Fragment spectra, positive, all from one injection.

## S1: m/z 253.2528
LARGE, >25%: m/z 57.070 [C4H9+],67.055 [C5H7+],71.086 [C5H11+],81.070 [C6H9+],83.086 [C6H11+],85.101 [C6H13+],95.086 [C7H11+],97.101 [C7H13+],109.101 [C8H13+],123.117 [C9H15+],141.128 [C9H17O+],155.143 [C10H19O+],253.253 [precursor]
MEDIUM, 5-25%: m/z 55.055 [C4H7+],69.070 [C5H9+],73.065 [C4H9O+],110.071,111.117 [C8H15+],137.133 [C10H17+],235.242 [C17H31+]
SMALL, <5%: m/z 59.050,71.050,85.065,93.070,105.070,121.101,123.080,133.102,147.117,151.148 [C11H19+],161.133,169.160 [C11H21O+],179.180,217.196,235.117,235.206
Interpretation: The ion is C17H33O+. Confidence 1.00. Retention 694 s.

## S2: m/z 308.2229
LARGE, >25%: m/z 164.107 [C10H14NO+],192.138 [C12H18NO+],290.212 [C18H28NO2+]
MEDIUM, 5-25%: m/z 55.055 [C4H7+],67.055 [C5H7+],69.070 [C5H9+],71.086 [C5H11+],79.054 [C6H7+],80.050 [C5H6N+],81.070 [C6H9+],83.086 [C6H11+],93.070 [C7H9+],95.085 [C7H11+],97.101 [C7H13+],99.081 [C6H11O+],107.086 [C8H11+],125.096 [C8H13O+],138.128 [C9H16N+],148.113 [C10H14N+],176.144 [C12H18N+],204.139 [C13H18NO+],262.218,308.223 [precursor]
SMALL, <5%: m/z 70.066,91.054 [C7H7+],108.081,109.065,109.101,120.081,121.102,133.101,135.080,159.116,214.217,227.927,290.180
Interpretation: Likely formula C18H29NO3 ([M+H]+, ion C18H30NO3+). Confidence 0.91. Retention 696 s.

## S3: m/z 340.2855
LARGE, >25%: m/z 67.055 [C5H7+],81.070 [C6H9+],95.086 [C7H11+],123.117 [C9H15+],137.133 [C10H17+],277.217 [C18H29O2+]
MEDIUM, 5-25%: m/z 69.070 [C5H9+],70.066 [C4H8N+],74.097 [C4H12N+],79.055 [C6H7+],83.086 [C6H11+],91.889,93.070 [C7H9+],105.070 [C8H9+],107.085 [C8H11+],109.101 [C8H13+],119.086 [C9H11+],121.065 [C8H9O+],121.101 [C9H13+],133.101 [C10H13+],135.117 [C10H15+],139.075 [C8H11O2+],147.117 [C11H15+],149.133 [C11H17+],153.091 [C9H13O2+],161.132 [C12H17+],163.148 [C12H19+],175.112 [C12H15O+],193.124,217.196,241.196 [C18H25+],245.227 [C18H29+],259.206 [C18H27O+],295.228 [C18H31O3+],322.276
SMALL, <5%: m/z 71.086 [C5H11+]
Interpretation: Best ion formula, uncertain: C20H38NO3+. Confidence 0.78. Retention 697 s.

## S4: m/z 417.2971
LARGE, >25%: m/z 106.050 [C3H8NO3+],145.061 [C5H9N2O3+],312.254 [C18H34NO3+]
MEDIUM, 5-25%: m/z 59.050 [C3H7O+],60.045 [C2H6NO+],87.044 [C4H7O2+],105.034 [C7H5O+],116.034 [C4H6NO3+],123.117 [C9H15+],163.071 [C5H11N2O4+],187.072 [C7H11N2O4+],191.070 [C11H11O3+],237.221 [C16H29O+],266.249 [C17H32NO+],284.259 [C17H34NO2+],381.274 [C21H37N2O4+],399.286 [C21H39N2O5+]
SMALL, <5%: m/z 70.065,74.097,81.070,83.086 [C6H11+],91.889,95.086 [C7H11+],97.101 [C7H13+],107.086,109.101 [C8H13+],119.086 [C9H11+],120.089,121.101,125.052,145.017,219.212,353.654
Interpretation: Likely formula C21H40N2O6 ([M+H]+, ion C21H41N2O6+). Confidence 0.96. Retention 705 s.
Ranked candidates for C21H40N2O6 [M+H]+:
CCCCCCCCCCCCCC(O)CC(=O)NCC(=O)NC(CO)C(=O)O (in silico) 15%
CC(C)CCCCCCCCCCC(O)CC(=O)NCC(=O)NC(CO)C(=O)O (in silico) 6%
not listed 79%

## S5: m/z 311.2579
LARGE, >25%: m/z 67.055 [C5H7+],69.070 [C5H9+],81.070 [C6H9+],83.086 [C6H11+],85.065 [C5H9O+],95.086 [C7H11+],109.101 [C8H13+],123.117 [C9H15+],279.232 [C18H31O2+]
MEDIUM, 5-25%: m/z 55.055 [C4H7+],71.049 [C4H7O+],71.086 [C5H11+],79.055 [C6H7+],93.070 [C7H9+],97.101 [C7H13+],99.081 [C6H11O+],107.086 [C8H11+],119.086 [C9H11+],121.101 [C9H13+],125.096 [C8H13O+],131.086 [C10H11+],135.117 [C10H15+],137.096 [C9H13O+],137.133 [C10H17+],139.112 [C9H15O+],147.117 [C11H15+],151.112 [C10H15O+],151.148 [C11H19+],155.107 [C9H15O2+],159.117 [C12H15+],173.118 [C9H17O3+],173.133,181.122 [C11H17O2+],261.222 [C18H29O+],293.209,311.259 [precursor]
Interpretation: The ion is C19H35O3+. Confidence 1.00. Retention 706 s.

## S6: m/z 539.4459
LARGE, >25%: m/z 67.055 [C5H7+],81.070 [C6H9+],95.086 [C7H11+],109.101 [C8H13+],131.086 [C10H11+],145.101 [C11H13+],185.133 [C14H17+],187.148 [C14H19+],197.133 [C15H17+],199.148 [C15H19+],201.164 [C15H21+],211.148 [C16H19+],521.436 [C36H57O2+],539.447 [precursor]
MEDIUM, 5-25%: m/z 69.070 [C5H9+],79.054 [C6H7+],83.086 [C6H11+],93.070 [C7H9+],119.086 [C9H11+],121.101 [C9H13+],143.086 [C11H11+],157.101 [C12H13+],159.117 [C12H15+],169.101 [C13H13+],171.117 [C13H15+],173.133 [C13H17+],183.118 [C14H15+],209.134 [C16H17+],213.164 [C16H21+],215.179 [C16H23+],225.164 [C17H21+],227.179 [C17H23+],243.212,267.210 [C20H27+],281.228,395.333
Interpretation: Best ion formula, uncertain: C36H59O3+. Confidence 0.78. Retention 706 s.

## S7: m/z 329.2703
LARGE, >25%: m/z 55.055 [C4H7+],67.055 [C5H7+],69.070 [C5H9+],81.070 [C6H9+],83.086 [C6H11+],95.086 [C7H11+],96.995,97.101 [C7H13+],109.101 [C8H13+],121.101 [C9H13+],123.117 [C9H15+],279.232 [C18H31O2+]
MEDIUM, 5-25%: m/z 57.070 [C4H9+],71.086 [C5H11+],79.055 [C6H7+],85.065 [C5H9O+],85.101 [C6H13+],93.070 [C7H9+],97.065 [C6H9O+],107.086 [C8H11+],111.117 [C8H15+],113.096 [C7H13O+],119.086 [C9H11+],131.086 [C10H11+],133.101 [C10H13+],135.117 [C10H15+],137.133 [C10H17+],139.112 [C9H15O+],147.117 [C11H15+],149.096 [C10H13O+],149.133 [C11H17+],151.149 [C11H19+],173.132 [C13H17+],187.133 [C10H19O3+],261.221 [C18H29O+],311.259 [C19H35O3+]
Interpretation: Likely formula C19H36O4 ([M+H]+, ion C19H37O4+). Confidence 0.85. Retention 706 s.

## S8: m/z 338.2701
LARGE, >25%: m/z 275.201 [C18H27O2+]
MEDIUM, 5-25%: m/z 67.055 [C5H7+],69.070 [C5H9+],79.055 [C6H7+],81.070 [C6H9+],83.086 [C6H11+],91.887,93.070 [C7H9+],97.102 [C7H13+],105.070 [C8H9+],107.086 [C8H11+],121.102 [C9H13+],125.096 [C8H13O+],147.117 [C11H15+],159.118,218.792,293.213
Interpretation: The ion is C20H36NO3+. Confidence 0.99. Retention 707 s.

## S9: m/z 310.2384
LARGE, >25%: m/z 55.055 [C4H7+],67.055 [C5H7+],81.070 [C6H9+],83.086 [C6H11+],97.101 [C7H13+],125.096 [C8H13O+],140.144 [C9H18N+],150.128 [C10H16N+],292.228 [C18H30NO2+]
MEDIUM, 5-25%: m/z 57.071 [C4H9+],69.070 [C5H9+],70.066 [C4H8N+],79.055 [C6H7+],80.050 [C5H6N+],82.065 [C5H8N+],93.070 [C7H9+],94.065 [C6H8N+],95.086 [C7H11+],105.070 [C8H9+],107.086 [C8H11+],109.101 [C8H13+],122.097 [C8H12N+],133.102 [C10H13+],143.107 [C8H15O2+],167.089,168.092,222.149 [C13H20NO2+],274.217 [C18H28NO+],292.199,310.238 [precursor]
SMALL, <5%: m/z 91.054,101.061,108.081 [C7H10N+],138.866,194.107,194.125
Interpretation: The ion is C18H32NO3+. Confidence 1.00. Retention 709 s.

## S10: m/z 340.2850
LARGE, >25%: m/z 277.217 [C18H29O2+]
MEDIUM, 5-25%: m/z 67.055 [C5H7+],81.070 [C6H9+],93.070 [C7H9+],95.049 [C6H7O+],107.086 [C8H11+],133.101 [C10H13+],147.117 [C11H15+],149.133 [C11H17+],151.112 [C10H15O+],161.133 [C12H17+],241.195 [C18H25+],295.227 [C18H31O3+]
SMALL, <5%: m/z 69.070 [C5H9+],79.054 [C6H7+],81.034,83.086,91.054,95.086 [C7H11+],97.101,105.070 [C8H9+],109.101,119.086,121.101 [C9H13+],125.096,135.117 [C10H15+],163.148,171.117,173.133,175.149,185.132,207.138,221.154,231.211,249.221,259.206 [C18H27O+]
Interpretation: Likely formula C20H34O3 ([M+NH4]+, ion C20H38NO3+). Confidence 0.94. Retention 718 s.

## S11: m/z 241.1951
LARGE, >25%: m/z 241.196 [precursor]
MEDIUM, 5-25%: m/z 57.070 [C4H9+],117.070 [C9H9+],129.070 [C10H9+],131.086 [C10H11+],143.086 [C11H11+],157.101 [C12H13+],171.117 [C13H15+],173.133 [C13H17+],185.133 [C14H17+],187.149 [C14H19+],199.148 [C15H19+]
SMALL, <5%: m/z 69.070 [C5H9+],109.101 [C8H13+],123.154
Interpretation: The ion is C18H25+. Confidence 0.99. Retention 718 s.

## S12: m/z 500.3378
LARGE, >25%: m/z 139.039 [C7H7O3+],205.086 [C12H13O3+],259.134 [C16H19O3+],271.133 [C17H19O3+],395.259 [C26H35O3+]
MEDIUM, 5-25%: m/z 81.070 [C6H9+],91.889,95.086 [C7H11+],107.086 [C8H11+],109.101 [C8H13+],119.085 [C9H11+],121.065 [C8H9O+],121.101 [C9H13+],123.117 [C9H15+],127.039 [C6H7O3+],133.101 [C10H13+],135.117 [C10H15+],145.101 [C11H13+],147.116 [C11H15+],149.132 [C11H17+],153.055 [C8H9O3+],159.117 [C12H15+],175.149 [C13H19+],179.071 [C10H11O3+],181.086 [C10H13O3+],187.148 [C14H19+],193.086 [C11H13O3+],201.164 [C15H21+],215.067,217.087 [C13H13O3+],219.101 [C13H15O3+],243.212,261.150 [C16H21O3+],269.225,273.052,273.149 [C17H21O3+]
Interpretation: Best ion formula, uncertain: C30H46NO5+. Confidence 0.79. Retention 758 s.

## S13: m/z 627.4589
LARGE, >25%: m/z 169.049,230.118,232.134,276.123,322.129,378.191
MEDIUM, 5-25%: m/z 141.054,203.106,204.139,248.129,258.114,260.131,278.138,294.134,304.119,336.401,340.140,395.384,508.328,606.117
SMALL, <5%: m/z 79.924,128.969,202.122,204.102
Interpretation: Not annotated. Retention 759 s.

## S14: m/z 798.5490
LARGE, >25%: m/z 312.290 [C19H38NO2+],538.519 [C34H68NO3+]
MEDIUM, 5-25%: m/z 60.045 [C2H6NO+],67.055 [C5H7+],69.070 [C5H9+],81.070 [C6H9+],83.086 [C6H11+],95.086 [C7H11+],109.101 [C8H13+],251.170,252.269 [C17H34N+],294.279 [C19H36NO+],546.077,579.743,769.809,770.299
SMALL, <5%: m/z 52.986,57.071 [C4H9+],73.891,84.045 [C4H6NO+],97.101 [C7H13+],122.076,133.012,139.922,374.725,506.995
Interpretation: Likely formula C40H80NO12P ([M+H]+, ion C40H81NO12P+). Confidence 0.96. Retention 861 s.

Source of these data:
Organism: Bacteroides thetaiotaomicron
Acquired on: Q Exactive
Time: 72 h
Treatment: Tomato extract
Extract: C18 SPE, methanol-water (1:1)
Method: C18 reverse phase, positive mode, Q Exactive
Medium: PSB
Strain: VPI-5482
Project: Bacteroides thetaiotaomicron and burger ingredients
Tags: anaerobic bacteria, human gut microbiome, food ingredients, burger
